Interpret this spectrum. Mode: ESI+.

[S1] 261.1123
strong (>30%): 233.117 [C14H17O3+ (loss of CO)] 261.112 [precursor]
medium (5-30%): 81.070 [C6H9+] 93.070 [C7H9+] 105.070 [C8H9+] 107.086 [C8H11+] 119.086 [C9H11+] 131.086 133.101 145.101 159.117 175.112 [C12H15O+ (loss of C3H2O3)] 215.144 217.085 [C13H13O3+ (loss of C2H4O)]
Call: The ion is C15H17O4+. Confidence 1.00. RT = 3.7 min

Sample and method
Source given for the study: environmental samples
Mass spectrometer: Q Exactive
Run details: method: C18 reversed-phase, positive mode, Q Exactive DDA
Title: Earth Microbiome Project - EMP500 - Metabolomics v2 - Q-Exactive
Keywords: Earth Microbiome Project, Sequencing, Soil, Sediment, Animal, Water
